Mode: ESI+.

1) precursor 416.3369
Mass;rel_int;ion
55.054;2;
57.034;2;
60.081;6;C3H10N+
67.054;2;
69.033;2;
69.070;2;
85.028;54;C4H5O2+
91.054;6;C7H7+
92.058;2;
93.070;2;
107.085;4;C8H11+
108.089;2;
117.070;2;
119.086;100;C9H11+
120.089;61;
135.080;5;C9H11O+
136.084;3;
145.050;3;
185.817;1;
374.022;1;
392.048;2;
416.336;33;precursor
Assignment: Level 3: CAR 16:0;O | C23H45NO5 | [M+H]+. It comes off at 409 s.

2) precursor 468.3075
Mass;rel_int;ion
57.070;2;
60.081;7;C3H10N+
71.073;3;
71.085;2;
79.054;2;
81.070;2;
86.096;31;C5H12N+
94.015;1;
95.086;1;
98.984;5;H4O4P+
104.107;23;C5H14NO+
125.000;19;C2H6O4P+
154.079;2;
155.010;2;
167.995;2;
184.073;100;C5H15NO4P+
213.078;2;
312.985;2;
314.276;2;
450.298;2;
468.309;9;precursor
Assignment: Level 3: LPC 14:0 | C22H46NO7P | [M+H]+. It comes off at 413 s.

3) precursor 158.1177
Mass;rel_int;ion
55.054;2;
56.050;47;C3H6N+
69.070;19;C5H9+ loss of C3H7NO2
70.065;9;C4H8N+ loss of C4H8O2
83.085;3;
84.081;1;
86.096;41;C5H12N+ loss of C3H4O2
102.055;22;C4H8NO2+ loss of C4H8
102.091;3;
112.112;100;C7H14N+ loss of CH2O2
130.123;6;C7H16NO+ loss of CO
158.118;14;precursor
Assignment: C8H16NO2+; most likely C8H15NO2 as [M+H]+. No structure assigned. Class: Carboxylic acids and derivatives. It comes off at 420 s.
Candidates for C8H15NO2 [M+H]+, with the chance of each: 2-(ethenylamino)-4-methylpentanoic acid, C=CNC(CC(C)C)C(=O)O 0.13; 2-methyl-4-(2-methylpropyl)-1,3-oxazolidin-5-one, CC(C)CC1NC(C)OC1=O 0.04; other 0.83

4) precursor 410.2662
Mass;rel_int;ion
55.054;12;C4H7+
56.050;7;C3H6N+
57.070;6;C4H9+
58.065;6;C3H8N+
67.054;6;C5H7+
69.070;10;C5H9+
70.065;5;C4H8N+
72.081;3;
81.070;9;C6H9+
83.085;8;C6H11+
84.081;27;C5H10N+
95.085;7;C7H11+
98.984;5;H4O4P+
109.101;6;C8H13+
149.096;4;
155.010;10;C3H8O5P+
238.253;100;C16H32N+
256.263;45;C16H34NO+
307.983;3;
336.229;8;C16H35NO4P+ loss of C3H6O2
392.256;38;C19H39NO5P+ loss of H2O
410.265;61;precursor
Assignment: Lipid LPE O-14:1 (C19H40NO6P, [M+H]+); chains and positions are not fixed. It comes off at 427 s.

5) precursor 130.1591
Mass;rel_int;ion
53.002;1;
57.070;7;C4H9+ loss of C4H11N
67.054;1;
70.065;1;
72.937;1;
74.024;7;
74.096;8;C4H12N+ loss of C4H8
74.998;1;
77.999;8;
84.044;3;
84.081;6;
85.065;1;
86.006;2;
86.097;1;
87.004;41;
88.112;58;C5H14N+ loss of C3H6
96.009;3;
103.054;1;
113.964;8;
118.854;1;
130.159;100;precursor
Assignment: Ion formula C8H20N+; adduct and structure open. Class: Organonitrogen compounds. It comes off at 427 s.

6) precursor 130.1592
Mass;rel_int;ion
57.070;7;C4H9+ loss of C4H11N
59.076;1;
67.054;1;
74.024;6;
74.096;8;C4H12N+ loss of C4H8
77.995;1;
77.999;3;
82.066;1;
84.044;2;
84.081;5;
85.065;2;
86.006;1;
86.096;2;
87.004;25;
88.039;1;
88.112;57;C5H14N+ loss of C3H6
96.009;3;
102.091;1;
109.910;1;
113.964;6;
130.159;100;precursor
Assignment: Ion formula C8H20N+; adduct and structure open. Class: Organonitrogen compounds. It comes off at 412 s.

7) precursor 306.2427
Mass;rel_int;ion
57.070;30;C4H9+
88.076;5;C4H10NO+
107.049;23;C7H7O+
122.969;3;
152.054;4;
163.112;8;C11H15O+
194.117;84;C11H16NO2+
219.173;4;C15H23O+ loss of C4H9NO
250.180;100;C15H24NO2+ loss of C4H8
306.243;30;precursor
Assignment: Ion formula C19H32NO2+; adduct and structure open. Class: Benzene and substituted derivatives. It comes off at 426 s.

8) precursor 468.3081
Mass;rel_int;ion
57.070;5;C4H9+
60.081;17;C3H10N+
67.054;1;
69.070;2;
71.073;5;
71.085;4;
81.070;2;
85.028;1;
85.101;1;
86.096;51;C5H12N+
95.085;4;
98.984;5;H4O4P+
104.107;100;C5H14NO+
125.000;27;C2H6O4P+
155.010;2;
163.014;1;
184.073;85;C5H15NO4P+
258.109;1;
285.242;3;
313.274;2;
450.297;11;C22H45NO6P+ loss of H2O
468.307;42;precursor
Assignment: [M+H]+ of LPC 14:0, C22H46NO7P (rule-based lipid annotation). It comes off at 428 s.

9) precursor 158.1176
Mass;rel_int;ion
55.054;2;
56.050;49;C3H6N+
57.070;1;
69.070;23;C5H9+ loss of C3H7NO2
70.065;11;C4H8N+ loss of C4H8O2
83.085;2;
86.096;44;C5H12N+ loss of C3H4O2
102.055;25;C4H8NO2+ loss of C4H8
102.091;2;
112.112;100;C7H14N+ loss of CH2O2
130.123;7;C7H16NO+ loss of CO
158.117;17;precursor
Assignment: C8H16NO2+; most likely C8H15NO2 as [M+H]+. No structure assigned. Class: Carboxylic acids and derivatives. It comes off at 412 s.
Candidates for C8H15NO2 [M+H]+, with the chance of each: 2-(ethenylamino)-4-methylpentanoic acid, C=CNC(CC(C)C)C(=O)O 0.13; 2-methyl-4-(2-methylpropyl)-1,3-oxazolidin-5-one, CC(C)CC1NC(C)OC1=O 0.04; other 0.83

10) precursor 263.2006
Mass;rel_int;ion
55.055;35;C4H7+
67.054;39;C5H7+
69.070;21;C5H9+
79.054;69;C6H7+
81.070;39;C6H9+
91.054;88;C7H7+
93.070;100;C7H9+
95.086;24;C7H11+
105.070;71;C8H9+
107.085;32;C8H11+
117.070;20;C9H9+
119.086;79;C9H11+
121.101;21;C9H13+
131.085;23;C10H11+
133.101;63;C10H13+
147.117;27;C11H15+
161.096;22;C11H13O+
161.133;31;C12H17+
179.106;16;C11H15O2+ loss of C6H12
193.122;20;C12H17O2+ loss of C5H10
245.190;27;C17H25O+ loss of H2O
263.200;76;precursor
Assignment: Ion formula C17H27O2+; adduct and structure open. It comes off at 412 s.

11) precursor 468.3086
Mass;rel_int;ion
57.070;4;C4H9+
58.065;1;
60.081;16;C3H10N+
69.070;1;
71.073;5;
71.086;3;
81.070;2;
85.028;3;
85.101;1;
86.096;52;C5H12N+
95.086;2;
98.984;3;
104.107;96;C5H14NO+
109.101;1;
125.000;27;C2H6O4P+
184.073;100;C5H15NO4P+
285.243;2;
450.297;10;C22H45NO6P+ loss of H2O
468.308;39;precursor
Assignment: lysophosphatidylcholine; LPC 14:0; C22H46NO7P; [M+H]+. Branching and the place of the chain on the backbone are not determined. It comes off at 421 s.

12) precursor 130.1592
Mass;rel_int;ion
53.003;1;
57.070;6;C4H9+ loss of C4H11N
67.054;1;
72.081;3;C4H10N+ loss of C4H10
74.024;6;
74.096;8;C4H12N+ loss of C4H8
77.999;5;
84.044;1;
84.081;5;
85.065;1;
85.076;1;
86.006;1;
86.096;2;C5H12N+ loss of C3H8
87.004;25;
88.112;52;C5H14N+ loss of C3H6
93.974;1;
96.009;2;
103.054;1;
108.958;1;
112.076;1;
113.964;5;
130.159;100;precursor
Assignment: Ion formula C8H20N+; adduct and structure open. Class: Organonitrogen compounds. It comes off at 420 s.

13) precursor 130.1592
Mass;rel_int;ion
57.070;6;C4H9+ loss of C4H11N
59.060;1;
67.054;1;
70.065;2;
72.044;1;
72.081;9;C4H10N+ loss of C4H10
74.024;9;
74.096;9;C4H12N+ loss of C4H8
77.999;5;
84.044;2;
84.081;6;
85.065;2;
85.076;2;
86.006;1;
86.096;3;C5H12N+ loss of C3H8
87.004;29;
87.091;1;
88.112;52;C5H14N+ loss of C3H6
96.009;1;
113.071;1;
113.964;5;
130.159;100;precursor
Assignment: Ion formula C8H20N+; adduct and structure open. Class: Organonitrogen compounds. It comes off at 424 s.

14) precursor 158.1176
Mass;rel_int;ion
55.054;1;
56.050;45;C3H6N+
57.070;1;
69.070;21;C5H9+ loss of C3H7NO2
70.065;10;C4H8N+ loss of C4H8O2
71.086;1;
83.086;3;
84.081;1;
86.096;43;C5H12N+ loss of C3H4O2
95.086;1;
102.055;23;C4H8NO2+ loss of C4H8
102.091;3;
112.112;100;C7H14N+ loss of CH2O2
130.123;8;C7H16NO+ loss of CO
158.117;16;precursor
Assignment: C8H16NO2+; most likely C8H15NO2 as [M+H]+. No structure assigned. Class: Carboxylic acids and derivatives. It comes off at 427 s.
Candidates for C8H15NO2 [M+H]+, with the chance of each: 2-(ethenylamino)-4-methylpentanoic acid, C=CNC(CC(C)C)C(=O)O 0.13; 2-methyl-4-(2-methylpropyl)-1,3-oxazolidin-5-one, CC(C)CC1NC(C)OC1=O 0.04; other 0.83

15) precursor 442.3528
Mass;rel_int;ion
50.965;3;
52.031;3;
57.034;4;
60.081;11;C3H10N+
67.054;5;C5H7+
69.070;4;
81.070;5;C6H9+
85.028;100;C4H5O2+
90.060;3;
95.085;6;C7H11+
121.101;5;C9H13+
145.049;4;C6H9O4+
368.444;4;
442.351;65;precursor
Assignment: Level 3: CAR 18:1;O | C25H47NO5 | [M+H]+. It comes off at 418 s.

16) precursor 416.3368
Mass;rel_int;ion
55.054;2;
57.034;2;
57.070;2;
60.081;7;C3H10N+
69.034;1;
79.054;1;
85.028;70;C4H5O2+
91.054;5;C7H7+
92.058;3;
103.039;2;
107.086;5;C8H11+
108.089;3;
117.070;1;
119.086;100;C9H11+
120.089;58;
133.065;1;
135.080;6;C9H11O+
136.084;4;
144.102;2;
145.049;3;
147.065;1;
416.336;42;precursor
Assignment: CAR 16:0;O, C23H45NO5, [M+H]+; acylcarnitine by its class-specific fragments. It comes off at 412 s.

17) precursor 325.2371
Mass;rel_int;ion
55.054;14;C4H7+
57.070;13;C4H9+
67.054;13;C5H7+
69.070;19;C5H9+
71.085;22;C5H11+
81.070;23;C6H9+
93.070;22;C7H9+
95.086;22;C7H11+
99.080;16;C6H11O+
105.070;8;C8H9+
107.085;15;C8H11+
109.065;23;C7H9O+
109.101;8;C8H13+
119.085;10;C9H11+
121.065;11;C8H9O+
165.127;48;C11H17O+
181.158;9;C12H21O+
209.117;21;C12H17O3+
237.112;17;
261.220;16;C18H29O+ loss of CH2O2 + H2O
289.216;46;C19H29O2+ loss of 2 H2O
307.226;100;C19H31O3+ loss of H2O
Assignment: C19H33O4+; most likely C19H32O4 as [M+H]+. No structure assigned. It comes off at 428 s.

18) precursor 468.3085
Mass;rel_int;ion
57.034;1;
57.070;4;
60.081;14;C3H10N+
67.054;1;
71.073;4;
71.085;3;
81.070;2;
85.028;3;
85.101;2;
86.096;43;C5H12N+
95.085;2;
98.984;4;H4O4P+
104.107;85;C5H14NO+
109.101;2;
125.000;25;C2H6O4P+
184.073;100;C5H15NO4P+
258.110;1;
285.242;3;
450.299;7;C22H45NO6P+ loss of H2O
468.308;28;precursor
Assignment: Level 3: LPC 14:0 | C22H46NO7P | [M+H]+. The spectrum gives chain length, not branching or attachment site. It comes off at 424 s.

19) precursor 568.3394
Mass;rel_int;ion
60.081;7;C3H10N+
71.073;2;
86.096;31;C5H12N+
98.984;3;
104.107;3;
125.000;20;C2H6O4P+
184.073;100;C5H15NO4P+
550.327;1;
568.337;3;precursor
Assignment: LPC 22:6, C30H50NO7P, [M+H]+; lysophosphatidylcholine by its class-specific fragments. The chain is known only by its carbons and double bonds. It comes off at 430 s.

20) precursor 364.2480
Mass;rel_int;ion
55.054;3;
57.070;10;C4H9+
67.054;3;C5H7+
71.085;5;C5H11+
81.070;3;C6H9+
83.085;2;C6H11+
91.054;10;C7H7+
91.862;2;
95.049;3;
95.085;5;C7H11+
109.101;3;C8H13+
119.049;16;C8H7O+
119.914;2;
123.044;18;C7H7O2+
136.076;100;C8H10NO+
147.044;8;C9H7O2+
165.054;47;C9H9O3+
182.081;84;C9H12NO3+
183.174;3;C12H23O+
306.304;3;
364.248;3;precursor
Assignment: [M+H]+, C21H33NO4, CCCCCCCCCCCC(=O)NC(Cc1ccc(O)cc1)C(=O)O, N-Dodecanoyl-L-Tyrosine [level 2] Chain, branch and double-bond positions are not determined. It comes off at 428 s.

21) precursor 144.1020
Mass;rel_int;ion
55.054;2;
56.050;6;C3H6N+ loss of C4H8O2
57.070;3;
58.943;4;
62.929;31;
69.070;29;C5H9+ loss of C2H5NO2
70.065;4;
81.070;3;
86.096;15;C5H12N+ loss of C2H2O2
88.039;100;C3H6NO2+ loss of C4H8
88.112;3;
93.050;3;
98.096;47;C6H12N+ loss of CH2O2
103.054;4;
103.955;3;
116.107;16;C6H14NO+ loss of CO
116.972;11;
120.964;2;
121.966;96;
122.018;2;
144.102;5;precursor
Assignment: Ion formula C7H14NO2+; adduct and structure open. It comes off at 415 s.

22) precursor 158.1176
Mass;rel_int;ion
55.055;2;
56.050;46;C3H6N+
69.070;22;C5H9+ loss of C3H7NO2
70.065;9;C4H8N+ loss of C4H8O2
83.085;3;
86.096;44;C5H12N+ loss of C3H4O2
102.055;24;C4H8NO2+ loss of C4H8
102.091;2;
112.112;100;C7H14N+ loss of CH2O2
130.123;6;C7H16NO+ loss of CO
158.118;16;precursor
Assignment: C8H16NO2+; most likely C8H15NO2 as [M+H]+. No structure assigned. It comes off at 423 s.
Candidates for C8H15NO2 [M+H]+, with the chance of each: 2-(ethenylamino)-4-methylpentanoic acid, C=CNC(CC(C)C)C(=O)O 0.13; 2-methyl-4-(2-methylpropyl)-1,3-oxazolidin-5-one, CC(C)CC1NC(C)OC1=O 0.04; other 0.83

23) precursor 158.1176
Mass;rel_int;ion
55.054;2;
56.050;46;C3H6N+
57.070;2;
69.070;21;C5H9+ loss of C3H7NO2
70.065;9;C4H8N+ loss of C4H8O2
83.085;2;
86.096;44;C5H12N+ loss of C3H4O2
95.086;1;
102.055;25;C4H8NO2+ loss of C4H8
102.091;3;
112.112;100;C7H14N+ loss of CH2O2
128.950;1;
130.123;7;C7H16NO+ loss of CO
158.117;15;precursor
Assignment: C8H16NO2+; most likely C8H15NO2 as [M+H]+. No structure assigned. Class: Carboxylic acids and derivatives. It comes off at 408 s.
Candidates for C8H15NO2 [M+H]+, with the chance of each: 2-(ethenylamino)-4-methylpentanoic acid, C=CNC(CC(C)C)C(=O)O 0.13; 2-methyl-4-(2-methylpropyl)-1,3-oxazolidin-5-one, CC(C)CC1NC(C)OC1=O 0.04; other 0.83

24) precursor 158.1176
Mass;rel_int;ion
55.054;2;
56.050;45;C3H6N+
57.070;1;
69.070;21;C5H9+ loss of C3H7NO2
70.065;10;C4H8N+ loss of C4H8O2
83.085;3;
86.096;45;C5H12N+ loss of C3H4O2
95.085;1;
102.055;24;C4H8NO2+ loss of C4H8
102.091;3;
112.112;100;C7H14N+ loss of CH2O2
130.123;7;C7H16NO+ loss of CO
158.117;15;precursor
Assignment: C8H16NO2+; most likely C8H15NO2 as [M+H]+. No structure assigned. Class: Carboxylic acids and derivatives. It comes off at 416 s.
Candidates for C8H15NO2 [M+H]+, with the chance of each: 2-(ethenylamino)-4-methylpentanoic acid, C=CNC(CC(C)C)C(=O)O 0.13; 2-methyl-4-(2-methylpropyl)-1,3-oxazolidin-5-one, CC(C)CC1NC(C)OC1=O 0.04; other 0.83

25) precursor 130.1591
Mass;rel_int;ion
53.002;1;
57.070;8;C4H9+ loss of C4H11N
74.024;5;
74.096;7;C4H12N+ loss of C4H8
77.999;6;
84.044;1;
84.081;6;
85.065;1;
86.006;1;
86.096;2;C5H12N+ loss of C3H8
87.004;32;
88.112;55;C5H14N+ loss of C3H6
96.009;2;
102.091;1;
103.054;1;
108.958;1;
111.968;1;
112.967;1;
113.963;5;
130.159;100;precursor
Assignment: Ion formula C8H20N+; adduct and structure open. Class: Organonitrogen compounds. It comes off at 416 s.

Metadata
Sample origin: Mus musculus
MS platform: Q Exactive
Title: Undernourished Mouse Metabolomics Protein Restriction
